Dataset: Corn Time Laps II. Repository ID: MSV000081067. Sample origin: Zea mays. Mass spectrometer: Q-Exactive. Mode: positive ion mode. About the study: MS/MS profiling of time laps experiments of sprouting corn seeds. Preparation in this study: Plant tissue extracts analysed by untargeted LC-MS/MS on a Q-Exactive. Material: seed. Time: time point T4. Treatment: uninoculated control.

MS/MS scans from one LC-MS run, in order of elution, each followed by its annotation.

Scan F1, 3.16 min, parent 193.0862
* 79.054 ... 2
* 103.054 ... 3
* 105.070 ... 46 = C8H9+ (C3H4O3 lost)
* 115.054 ... 9 = C9H7+ (C2H6O3 lost)
* 133.065 ... 68 = C9H9O+ (C2H4O2 lost)
* 143.061 ... 4
* 161.060 ... 100 = C10H9O2+ (CH4O lost)
* 193.086 ... 10 = C11H13O3+ precursor
Which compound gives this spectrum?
Ion formula C11H13O3+; adduct and structure open. Class: Phenols. (p = 1.00)

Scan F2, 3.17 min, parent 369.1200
* 81.034 ... 10 = C5H5O+
* 85.028 ... 2
* 91.054 ... 5 = C7H7+
* 109.028 ... 5 = C6H5O2+
* 119.049 ... 14 = C8H7O+
* 147.044 ... 18 = C9H7O2+
* 175.039 ... 61 = C10H7O3+ (C7H14O6 lost)
* 207.065 ... 100 = C11H11O4+ (C6H10O5 lost)
* 351.108 ... 14 = C17H19O8+ (H2O lost)
Which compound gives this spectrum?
Ion formula C17H21O9+; adduct and structure open. (p = 1.00)

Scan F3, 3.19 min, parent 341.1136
* 79.054 ... 5 = C6H7+
* 103.054 ... 41 = C8H7+
* 105.070 ... 2
* 107.049 ... 19 = C7H7O+
* 110.060 ... 5 = C6H8NO+
* 120.081 ... 10 = C8H10N+
* 125.071 ... 2
* 130.065 ... 55 = C9H8N+
* 131.049 ... 38 = C9H7O+
* 138.055 ... 8 = C7H8NO2+
* 148.076 ... 3
* 149.060 ... 4 = C9H9O2+ (C9H8N2O3 lost)
* 166.050 ... 69 = C8H8NO3+ (C10H9NO2 lost)
* 176.071 ... 8 = C10H10NO2+ (C8H7NO3 lost)
* 193.061 ... 15 = C9H9N2O3+ (C9H8O2 lost)
* 267.112 ... 3
* 269.128 ... 7 = C16H17N2O2+ (C2O3 lost)
* 295.107 ... 16 = C17H15N2O3+ (CH2O2 lost)
* 296.091 ... 6 = C17H14NO4+ (CH3NO lost)
* 297.123 ... 5 = C17H17N2O3+ (CO2 lost)
* 313.118 ... 12 = C17H17N2O4+ (CO lost)
* 341.113 ... 100 = C18H17N2O5+ precursor
Annotation?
Ion formula probably C18H17N2O5+. (p = 0.66)

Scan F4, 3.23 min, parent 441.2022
* 117.033 ... 3 = C8H5O+
* 145.028 ... 26 = C9H5O2+
* 177.055 ... 100 = C10H9O3+ feruloyl acylium
* 248.128 ... 4 = C14H18NO3+ (*CCCCNC(=O)C=Cc1ccc(O)c(OC)c1)
* 265.154 ... 30 = C14H21N2O3+ (*NCCCCNC(=O)C=Cc1ccc(O)c(OC)c1)
* 441.202 ... 2 = C24H29N2O6+ precursor
Identity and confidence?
C24H28N2O6, seen as [M+H]+. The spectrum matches Diferuloyl putrescine, COc1cc(C=CC(=O)NCCCCNC(=O)C=Cc2ccc(O)c(OC)c2)ccc1O (MSI level 2).

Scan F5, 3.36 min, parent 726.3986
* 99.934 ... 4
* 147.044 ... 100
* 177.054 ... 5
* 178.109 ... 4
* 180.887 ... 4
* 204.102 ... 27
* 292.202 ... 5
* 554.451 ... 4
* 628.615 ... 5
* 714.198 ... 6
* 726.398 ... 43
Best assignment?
Unassigned.

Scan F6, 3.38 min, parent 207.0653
* 91.054 ... 29 = C7H7+ (C4H4O4 lost)
* 119.049 ... 66 = C8H7O+ (C3H4O3 lost)
* 147.044 ... 69 = C9H7O2+ (C2H4O2 lost)
* 157.040 ... 3
* 164.047 ... 5
* 166.050 ... 73
* 175.039 ... 100 = C10H7O3+ (CH4O lost)
* 179.071 ... 9 = C10H11O3+ (CO lost)
* 192.042 ... 8
* 207.065 ... 42 = C11H11O4+ precursor
Identity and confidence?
Ion formula C11H11O4+; adduct and structure open. (p = 1.00)

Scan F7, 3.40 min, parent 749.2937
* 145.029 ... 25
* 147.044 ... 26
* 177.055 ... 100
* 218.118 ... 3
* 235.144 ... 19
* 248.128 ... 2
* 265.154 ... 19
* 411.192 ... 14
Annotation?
No annotation.

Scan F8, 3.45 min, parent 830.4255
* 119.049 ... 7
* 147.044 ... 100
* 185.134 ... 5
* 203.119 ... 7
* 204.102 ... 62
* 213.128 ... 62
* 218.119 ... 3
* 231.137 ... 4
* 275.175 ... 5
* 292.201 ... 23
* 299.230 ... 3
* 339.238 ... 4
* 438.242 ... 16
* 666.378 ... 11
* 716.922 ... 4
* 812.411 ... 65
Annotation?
No confident match or formula.

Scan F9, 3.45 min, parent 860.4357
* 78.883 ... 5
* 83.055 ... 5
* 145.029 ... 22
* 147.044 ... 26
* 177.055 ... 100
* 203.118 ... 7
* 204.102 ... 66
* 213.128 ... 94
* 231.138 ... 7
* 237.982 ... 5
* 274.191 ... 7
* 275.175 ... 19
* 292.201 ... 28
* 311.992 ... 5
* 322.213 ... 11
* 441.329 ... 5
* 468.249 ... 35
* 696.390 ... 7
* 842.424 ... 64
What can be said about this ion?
Not annotated.

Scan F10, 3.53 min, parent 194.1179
* 95.049 ... 2 = C6H7O+ (C5H9NO lost)
* 107.049 ... 4 = C7H7O+ (C4H9NO lost)
* 110.060 ... 4 = C6H8NO+ (C5H8O lost)
* 134.068 ... 1
* 135.044 ... 50 = C8H7O2+ (C3H9N lost)
* 149.047 ... 2
* 162.063 ... 2
* 166.050 ... 7
* 194.118 ... 100 = C11H16NO2+ precursor
Best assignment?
Ion formula C11H16NO2+; adduct and structure open. (p = 0.99)

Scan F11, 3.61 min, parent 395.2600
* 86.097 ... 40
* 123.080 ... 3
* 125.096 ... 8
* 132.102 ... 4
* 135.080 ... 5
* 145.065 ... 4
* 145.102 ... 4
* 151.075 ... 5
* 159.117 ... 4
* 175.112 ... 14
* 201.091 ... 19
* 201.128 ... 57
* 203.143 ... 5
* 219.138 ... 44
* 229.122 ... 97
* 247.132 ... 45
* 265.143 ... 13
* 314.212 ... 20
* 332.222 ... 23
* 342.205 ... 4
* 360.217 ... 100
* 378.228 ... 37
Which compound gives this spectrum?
Unknown.

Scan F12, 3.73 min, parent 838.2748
* 109.028 ... 9 = C6H5O2+
* 117.034 ... 2
* 127.039 ... 4 = C6H7O3+
* 145.028 ... 14 = C9H5O2+
* 177.055 ... 100 = C10H9O3+
* 303.086 ... 16 = C16H15O6+
* 515.153 ... 5 = C26H27O11+
Which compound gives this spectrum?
[M+NH4]+ of C38H44O20: Smiglaside C (Not validated), COc1cc(C=CC(=O)OCC2OC(CO)(OC3OC(COC(C)=O)C(OC(C)=O)C(O)C3OC(C)=O)C(OC(=O)C=Cc3ccc(O)c(OC)c3)C2O)ccc1O, or an isomer much like it. (p = 0.99).
Possible structures for C38H44O20 [M+NH4]+ (probability): 0.35 Smiglaside C (Not validated), COc1cc(C=CC(=O)OCC2OC(CO)(OC3OC(COC(C)=O)C(OC(C)=O)C(O)C3OC(C)=O)C(OC(=O)C=Cc3ccc(O)c(OC)c3)C2O)ccc1O; 0.03 COc1cc(C=CC(=O)OCC2OC(COC(C)=O)(OC3OC(COC(C)=O)C(O)C(O)C3O)C(OC(=O)C=Cc3ccc(O)c(OC)c3)C2OC(C)=O)ccc1O; 0.62 other

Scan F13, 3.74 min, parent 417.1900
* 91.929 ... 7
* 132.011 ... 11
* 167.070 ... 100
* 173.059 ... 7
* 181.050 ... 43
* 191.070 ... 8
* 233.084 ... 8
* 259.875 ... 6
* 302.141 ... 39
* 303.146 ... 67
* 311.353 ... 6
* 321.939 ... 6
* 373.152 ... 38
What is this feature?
Unknown.

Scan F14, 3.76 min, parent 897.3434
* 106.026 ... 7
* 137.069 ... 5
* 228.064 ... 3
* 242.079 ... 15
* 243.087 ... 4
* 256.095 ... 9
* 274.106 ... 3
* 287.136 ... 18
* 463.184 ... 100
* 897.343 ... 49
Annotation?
No confident match or formula.

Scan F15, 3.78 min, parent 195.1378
* 79.054 ... 29 = C6H7+ (C6H12O2 lost)
* 81.034 ... 12 = C5H5O+ (C7H14O lost)
* 81.070 ... 100 = C6H9+ (C6H10O2 lost)
* 83.086 ... 15 = C6H11+ (C6H8O2 lost)
* 91.054 ... 31 = C7H7+ (C5H12O2 lost)
* 93.070 ... 61 = C7H9+ (C5H10O2 lost)
* 95.086 ... 32 = C7H11+ (C5H8O2 lost)
* 97.065 ... 14 = C6H9O+ (C6H10O lost)
* 107.086 ... 31 = C8H11+ (C4H8O2 lost)
* 117.070 ... 18 = C9H9+ (C3H10O2 lost)
* 121.101 ... 13 = C9H13+ (C3H6O2 lost)
* 131.086 ... 18 = C10H11+ (C2H8O2 lost)
* 133.101 ... 40 = C10H13+ (C2H6O2 lost)
* 135.044 ... 10
* 135.117 ... 45 = C10H15+ (C2H4O2 lost)
* 136.048 ... 20
* 145.029 ... 9
* 149.133 ... 35 = C11H17+ (CH2O2 lost)
* 159.117 ... 25 = C12H15+ (2 H2O lost)
* 177.055 ... 11
* 177.127 ... 21 = C12H17O+ (H2O lost)
* 195.138 ... 38 = C12H19O2+ precursor
What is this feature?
Ion formula C12H19O2+; adduct and structure open. (p = 1.00)

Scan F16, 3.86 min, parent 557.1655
* 109.029 ... 2
* 145.028 ... 25 = C9H5O2+
* 169.050 ... 16 = C8H9O4+
* 177.055 ... 100 = C10H9O3+
* 285.078 ... 4
* 303.085 ... 4
Identity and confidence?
Ion formula C28H29O12+; adduct and structure open. (p = 0.91)

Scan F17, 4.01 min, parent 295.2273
* 81.070 ... 20 = C6H9+
* 83.085 ... 19 = C6H11+
* 85.101 ... 8 = C6H13+
* 91.054 ... 11 = C7H7+
* 93.070 ... 20 = C7H9+
* 95.086 ... 32 = C7H11+
* 97.065 ... 11 = C6H9O+ (C12H22O2 lost)
* 99.080 ... 18 = C6H11O+ (C12H20O2 lost)
* 105.070 ... 9 = C8H9+ (C10H22O3 lost)
* 107.086 ... 20 = C8H11+ (C10H20O3 lost)
* 109.101 ... 9 = C8H13+ (C10H18O3 lost)
* 111.081 ... 39 = C7H11O+ (C11H20O2 lost)
* 113.096 ... 8 = C7H13O+ (C11H18O2 lost)
* 119.085 ... 9 = C9H11+ (C9H20O3 lost)
* 121.101 ... 21 = C9H13+ (C9H18O3 lost)
* 133.101 ... 18 = C10H13+ (C8H18O3 lost)
* 147.117 ... 11 = C11H15+ (C7H16O3 lost)
* 149.133 ... 8 = C11H17+ (C7H14O3 lost)
* 151.112 ... 21 = C10H15O+ (C8H16O2 lost)
* 165.128 ... 24 = C11H17O+ (C7H14O2 lost)
* 277.216 ... 100 = C18H29O2+ (H2O lost)
* 295.225 ... 43 = C18H31O3+ precursor
Which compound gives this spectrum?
Ion formula C18H31O3+; adduct and structure open. (p = 1.00)

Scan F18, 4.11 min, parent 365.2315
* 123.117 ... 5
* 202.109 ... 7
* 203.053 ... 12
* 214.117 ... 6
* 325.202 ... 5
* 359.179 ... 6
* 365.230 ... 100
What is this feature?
Unassigned.

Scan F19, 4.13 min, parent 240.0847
* 86.060 ... 3
* 87.044 ... 69 = C4H7O2+ (C5H8NNaO3 lost)
* 158.081 ... 36 = C7H12NO3+ (C2H3NaO2 lost)
* 172.097 ... 100 = C8H14NO3+ (CHNaO2 lost)
* 240.084 ... 16 = C9H15NNaO5+ precursor
Identity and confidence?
Likely formula C9H15NO5 ([M+Na]+, ion C9H15NNaO5+). Another ion of the same compound would help confirm this. (p = 0.91)

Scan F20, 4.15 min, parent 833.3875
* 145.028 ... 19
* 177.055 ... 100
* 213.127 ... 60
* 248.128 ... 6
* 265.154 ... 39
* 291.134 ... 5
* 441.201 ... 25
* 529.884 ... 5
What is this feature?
Unknown.

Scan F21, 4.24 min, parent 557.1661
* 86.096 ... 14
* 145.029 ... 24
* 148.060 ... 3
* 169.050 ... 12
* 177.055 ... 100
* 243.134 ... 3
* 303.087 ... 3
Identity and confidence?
Unknown.

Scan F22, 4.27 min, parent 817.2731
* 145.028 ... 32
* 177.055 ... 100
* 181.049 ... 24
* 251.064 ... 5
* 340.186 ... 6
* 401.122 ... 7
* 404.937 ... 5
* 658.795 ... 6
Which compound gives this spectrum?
No confident match or formula.

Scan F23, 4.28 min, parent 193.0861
* 79.054 ... 2
* 103.054 ... 3
* 105.070 ... 46 = C8H9+ (C3H4O3 lost)
* 115.054 ... 8 = C9H7+ (C2H6O3 lost)
* 133.065 ... 62 = C9H9O+ (C2H4O2 lost)
* 143.061 ... 4
* 161.060 ... 100 = C10H9O2+ (CH4O lost)
* 193.086 ... 10 = C11H13O3+ precursor
Best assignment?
Ion formula C11H13O3+; adduct and structure open. (p = 1.00)

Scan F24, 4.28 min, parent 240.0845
* 86.060 ... 3
* 87.044 ... 66 = C4H7O2+ (C5H8NNaO3 lost)
* 158.081 ... 34 = C7H12NO3+ (C2H3NaO2 lost)
* 172.097 ... 100 = C8H14NO3+ (CHNaO2 lost)
* 180.063 ... 3
* 240.084 ... 19 = C9H15NNaO5+ precursor
What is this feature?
Likely formula C9H15NO5 ([M+Na]+, ion C9H15NNaO5+). Another ion of the same compound would help confirm this. (p = 0.92)

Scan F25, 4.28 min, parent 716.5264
* 77.906 ... 4
* 79.908 ... 4
* 81.070 ... 10 = C6H9+
* 83.086 ... 4 = C6H11+
* 85.102 ... 4
* 95.086 ... 13 = C7H11+
* 109.101 ... 7 = C8H13+
* 291.302 ... 5
* 435.361 ... 5 = C24H52O4P+
* 570.737 ... 4
* 575.504 ... 100 = C37H67O4+ (C2H8NO4P lost)
Identity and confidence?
phosphatidylethanolamine; PE 34:2; C39H74NO8P; [M+H]+. Only the total of carbons and double bonds is known.
